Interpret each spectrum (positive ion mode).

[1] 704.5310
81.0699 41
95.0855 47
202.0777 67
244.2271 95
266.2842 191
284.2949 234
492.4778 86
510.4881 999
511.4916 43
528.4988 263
C38H74NO10+; most likely C38H73NO10 as [M+H]+. No structure assigned. Class: Sphingolipids. It comes off at 851 s.
Chance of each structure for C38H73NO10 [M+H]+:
Alpha-Galactouronosylceramide II, CCCCCCCCCCCCCCCC(O)C(COC1OC(C(=O)O)C(O)C(O)C1O)NC(=O)C(O)CCCCCCCCCCCC: 51%
something else: 49%
Peak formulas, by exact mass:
81.0699 C6H9+
95.0855 C7H11+
244.2271 C14H30NO2+
266.2842 C18H36N+
284.2949 C18H38NO+
492.4778 C32H62NO2+
510.4881 C32H64NO3+
528.4988 C32H66NO4+

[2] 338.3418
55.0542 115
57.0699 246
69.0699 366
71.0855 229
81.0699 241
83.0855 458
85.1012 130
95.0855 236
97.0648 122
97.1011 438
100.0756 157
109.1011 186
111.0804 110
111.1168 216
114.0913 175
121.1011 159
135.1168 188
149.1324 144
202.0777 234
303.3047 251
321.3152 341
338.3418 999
Lipid FA 22:1 amide (C22H43NO, [M+H]+), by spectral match. It comes off at 809 s.
Peak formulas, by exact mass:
55.0542 C4H7+
57.0699 C4H9+
69.0699 C5H9+
71.0855 C5H11+
81.0699 C6H9+
83.0855 C6H11+
85.1012 C6H13+
95.0855 C7H11+
97.0648 C6H9O+
97.1011 C7H13+
100.0756 C5H10NO+
109.1011 C8H13+
111.0804 C7H11O+
111.1168 C8H15+
114.0913 C6H12NO+
135.1168 C10H15+
149.1324 C11H17+
303.3047 C22H39+ (H2O + NH3 lost)
321.3152 C22H41O+ (NH3 lost)
338.3418 C22H44NO+ precursor

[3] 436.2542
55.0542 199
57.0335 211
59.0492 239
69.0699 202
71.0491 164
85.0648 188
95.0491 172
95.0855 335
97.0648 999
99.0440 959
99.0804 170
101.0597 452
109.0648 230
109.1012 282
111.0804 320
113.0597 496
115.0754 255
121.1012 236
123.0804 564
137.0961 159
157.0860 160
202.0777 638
C20H38NO9+; most likely C20H34O9 as [M+NH4]+. No structure assigned. It comes off at 826 s.
Peak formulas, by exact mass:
55.0542 C4H7+
57.0335 C3H5O+
59.0492 C3H7O+
69.0699 C5H9+
71.0491 C4H7O+
85.0648 C5H9O+
95.0491 C6H7O+
95.0855 C7H11+
97.0648 C6H9O+
99.0440 C5H7O2+
99.0804 C6H11O+
101.0597 C5H9O2+
109.0648 C7H9O+
109.1012 C8H13+
111.0804 C7H11O+
113.0597 C6H9O2+
115.0754 C6H11O2+
137.0961 C9H13O+
157.0860 C8H13O3+

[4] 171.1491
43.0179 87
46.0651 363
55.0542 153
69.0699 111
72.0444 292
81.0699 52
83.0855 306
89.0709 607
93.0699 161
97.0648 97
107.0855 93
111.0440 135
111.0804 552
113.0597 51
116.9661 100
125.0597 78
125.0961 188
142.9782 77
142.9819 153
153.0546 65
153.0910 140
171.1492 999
C9H19N2O+; most likely C9H18N2O as [M+H]+. No structure assigned. It comes off at 908 s.
Chance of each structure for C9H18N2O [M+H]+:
3-Cyclohexyl-1,1-dimethylurea, CN(C)C(=O)NC1CCCCC1: 23%
something else: 77%
Peak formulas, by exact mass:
43.0179 C2H3O+
46.0651 C2H8N+
55.0542 C4H7+
69.0699 C5H9+
72.0444 C3H6NO+ (C6H13N lost)
81.0699 C6H9+ (C3H10N2O lost)
83.0855 C6H11+ (C3H8N2O lost)
89.0709 C3H9N2O+ (C6H10 lost)
93.0699 C7H9+ (C2H10N2O lost)
97.0648 C6H9O+ (C3H10N2 lost)
107.0855 C8H11+ (CH8N2O lost)
111.0804 C7H11O+ (C2H8N2 lost)
125.0961 C8H13O+ (CH6N2 lost)
171.1492 C9H19N2O+ precursor

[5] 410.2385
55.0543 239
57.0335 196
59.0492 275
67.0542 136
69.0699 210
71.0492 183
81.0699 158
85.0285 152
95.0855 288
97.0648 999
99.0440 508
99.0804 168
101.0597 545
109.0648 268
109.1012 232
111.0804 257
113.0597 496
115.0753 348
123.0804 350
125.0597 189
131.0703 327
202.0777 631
C18H36NO9+; most likely C18H32O9 as [M+NH4]+. No structure assigned. It comes off at 837 s.
Peak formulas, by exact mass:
55.0543 C4H7+
57.0335 C3H5O+
59.0492 C3H7O+
67.0542 C5H7+
69.0699 C5H9+
71.0492 C4H7O+
81.0699 C6H9+
85.0285 C4H5O2+
95.0855 C7H11+
97.0648 C6H9O+
99.0440 C5H7O2+
99.0804 C6H11O+
101.0597 C5H9O2+
109.0648 C7H9O+
109.1012 C8H13+
111.0804 C7H11O+
113.0597 C6H9O2+
115.0753 C6H11O2+
125.0597 C7H9O2+
131.0703 C6H11O3+

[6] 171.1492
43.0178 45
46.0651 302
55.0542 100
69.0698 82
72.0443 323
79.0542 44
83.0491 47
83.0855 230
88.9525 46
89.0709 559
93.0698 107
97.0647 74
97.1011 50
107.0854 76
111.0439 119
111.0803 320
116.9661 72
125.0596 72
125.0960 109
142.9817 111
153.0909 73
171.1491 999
C9H19N2O+; most likely C9H18N2O as [M+H]+. No structure assigned. It comes off at 992 s.
Chance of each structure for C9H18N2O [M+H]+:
3-Cyclohexyl-1,1-dimethylurea, CN(C)C(=O)NC1CCCCC1: 23%
something else: 77%
Peak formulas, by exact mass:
43.0178 C2H3O+
46.0651 C2H8N+
55.0542 C4H7+
69.0698 C5H9+
72.0443 C3H6NO+ (C6H13N lost)
79.0542 C6H7+ (C3H12N2O lost)
83.0491 C5H7O+ (C4H12N2 lost)
83.0855 C6H11+ (C3H8N2O lost)
89.0709 C3H9N2O+ (C6H10 lost)
93.0698 C7H9+ (C2H10N2O lost)
97.0647 C6H9O+ (C3H10N2 lost)
97.1011 C7H13+ (C2H6N2O lost)
107.0854 C8H11+ (CH8N2O lost)
111.0803 C7H11O+ (C2H8N2 lost)
125.0960 C8H13O+ (CH6N2 lost)
171.1491 C9H19N2O+ precursor

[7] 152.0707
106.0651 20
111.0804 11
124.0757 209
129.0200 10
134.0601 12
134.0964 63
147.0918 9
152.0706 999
C8H10NO2+; most likely C8H9NO2 as [M+H]+. No structure assigned. Class: Pyridines and derivatives. It comes off at 852 s.
Peak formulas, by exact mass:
106.0651 C7H8N+ (CH2O2 lost)
124.0757 C7H10NO+ (CO lost)
134.0601 C8H8NO+ (H2O lost)
152.0706 C8H10NO2+ precursor

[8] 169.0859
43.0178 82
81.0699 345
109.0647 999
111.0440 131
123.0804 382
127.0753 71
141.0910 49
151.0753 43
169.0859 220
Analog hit: Vanylglycol | COc1cc(C(O)CO)ccc1O | [M+H-H2O]+ | delta +2.0157 | +H2. That gives C9H13O3+. The formula is firmer than the structure. It comes off at 945 s.
Peak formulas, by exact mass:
81.0699 C6H9+ (C3H4O3 lost)
109.0647 C7H9O+ (C2H4O2 lost)
111.0440 C6H7O2+ (C3H6O lost)
127.0753 C7H11O2+ (C2H2O lost)
151.0753 C9H11O2+ (H2O lost)
169.0859 C9H13O3+ precursor

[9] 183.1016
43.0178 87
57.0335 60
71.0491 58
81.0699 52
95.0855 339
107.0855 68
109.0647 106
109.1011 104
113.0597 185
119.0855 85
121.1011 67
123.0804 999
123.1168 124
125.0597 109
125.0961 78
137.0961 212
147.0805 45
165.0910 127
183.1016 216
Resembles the [M+H]+ spectrum of Cantharidin (CC12C(=O)OC(=O)C1(C)C1CCC2O1, m/z 197.0808); the precursor differs by +H2 -O. Likely C10H14O3, observed as [M+H]+. The formula is firmer than the structure. It comes off at 823 s.
Peak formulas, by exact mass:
71.0491 C4H7O+
81.0699 C6H9+
95.0855 C7H11+ (C3H4O3 lost)
107.0855 C8H11+ (C2H4O3 lost)
109.0647 C7H9O+ (C3H6O2 lost)
109.1011 C8H13+ (C2H2O3 lost)
119.0855 C9H11+ (CH2O2 + H2O lost)
125.0597 C7H9O2+ (C3H6O lost)
125.0961 C8H13O+ (C2H2O2 lost)
137.0961 C9H13O+ (CH2O2 lost)
165.0910 C10H13O2+ (H2O lost)
183.1016 C10H15O3+ precursor

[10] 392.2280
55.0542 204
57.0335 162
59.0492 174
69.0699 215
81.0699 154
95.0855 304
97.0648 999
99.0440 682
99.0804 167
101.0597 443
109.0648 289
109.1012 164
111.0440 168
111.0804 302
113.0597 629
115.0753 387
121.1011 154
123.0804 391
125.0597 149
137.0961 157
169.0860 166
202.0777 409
C18H34NO8+; most likely C18H30O8 as [M+NH4]+. No structure assigned. It comes off at 835 s.
Chance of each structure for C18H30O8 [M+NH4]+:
CC(OCC1CO1)C(OCC1CO1)C(OCC1CO1)C(C)OCC1CO1: 7%
C(OCC(COCC1CO1)C(COCC1CO1)COCC1CO1)C1CO1: 4%
something else: 89%
Peak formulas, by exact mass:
55.0542 C4H7+
57.0335 C3H5O+
59.0492 C3H7O+
69.0699 C5H9+
81.0699 C6H9+
95.0855 C7H11+
97.0648 C6H9O+
99.0440 C5H7O2+
99.0804 C6H11O+
101.0597 C5H9O2+
109.0648 C7H9O+
109.1012 C8H13+
111.0440 C6H7O2+
111.0804 C7H11O+
113.0597 C6H9O2+
115.0753 C6H11O2+
125.0597 C7H9O2+
137.0961 C9H13O+
169.0860 C9H13O3+

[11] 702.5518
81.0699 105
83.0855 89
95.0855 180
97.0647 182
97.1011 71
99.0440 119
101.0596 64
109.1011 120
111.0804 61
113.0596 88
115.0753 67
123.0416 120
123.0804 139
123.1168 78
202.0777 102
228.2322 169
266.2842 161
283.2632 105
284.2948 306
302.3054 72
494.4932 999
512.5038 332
C39H76NO9+; most likely C39H75NO9 as [M+H]+. No structure assigned. Class: Sphingolipids. It comes off at 838 s.
Peak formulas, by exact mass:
81.0699 C6H9+
83.0855 C6H11+
95.0855 C7H11+
97.0647 C6H9O+
97.1011 C7H13+
99.0440 C5H7O2+
101.0596 C5H9O2+
109.1011 C8H13+
111.0804 C7H11O+
113.0596 C6H9O2+
115.0753 C6H11O2+
123.1168 C9H15+
228.2322 C14H30NO+
266.2842 C18H36N+
283.2632 C18H35O2+
284.2948 C18H38NO+
302.3054 C18H40NO2+
494.4932 C32H64NO2+
512.5038 C32H66NO3+

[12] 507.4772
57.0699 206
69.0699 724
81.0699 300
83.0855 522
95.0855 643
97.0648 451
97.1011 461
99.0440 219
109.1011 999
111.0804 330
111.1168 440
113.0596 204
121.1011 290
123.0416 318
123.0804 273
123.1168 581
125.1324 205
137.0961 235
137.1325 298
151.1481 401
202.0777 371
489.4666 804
Composition C33H63O3+; not identified further. It comes off at 798 s.
Peak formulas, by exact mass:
57.0699 C4H9+
69.0699 C5H9+
81.0699 C6H9+
83.0855 C6H11+
95.0855 C7H11+
97.0648 C6H9O+
97.1011 C7H13+
99.0440 C5H7O2+
109.1011 C8H13+
111.0804 C7H11O+
111.1168 C8H15+
113.0596 C6H9O2+
123.1168 C9H15+
125.1324 C9H17+
137.0961 C9H13O+
137.1325 C10H17+
151.1481 C11H19+
489.4666 C33H61O2+ (H2O lost)

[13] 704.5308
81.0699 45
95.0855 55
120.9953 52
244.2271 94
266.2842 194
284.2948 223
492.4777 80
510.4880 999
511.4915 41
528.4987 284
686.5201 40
C38H74NO10+; most likely C38H73NO10 as [M+H]+. No structure assigned. Class: Sphingolipids. It comes off at 799 s.
Chance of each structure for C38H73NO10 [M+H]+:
Alpha-Galactouronosylceramide II, CCCCCCCCCCCCCCCC(O)C(COC1OC(C(=O)O)C(O)C(O)C1O)NC(=O)C(O)CCCCCCCCCCCC: 50%
something else: 50%
Peak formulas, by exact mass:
81.0699 C6H9+
95.0855 C7H11+
244.2271 C14H30NO2+
266.2842 C18H36N+
284.2948 C18H38NO+
492.4777 C32H62NO2+
510.4880 C32H64NO3+
528.4987 C32H66NO4+
686.5201 C38H72NO9+ (H2O lost)

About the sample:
MS platform: Orbitrap Exploris 120
Preparation in this study: Positive mode LC-MS/MS on an Orbitrap Exploris 120, data-dependent MS2 acquisition.
Material: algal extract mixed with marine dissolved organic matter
Method: positive mode, MS2, Orbitrap Exploris 120
Dataset: DOM Interlab LCMS Study - Lab 19
Tags: Marine DOM, Algal Extract, Interlab LCMS Study
MassIVE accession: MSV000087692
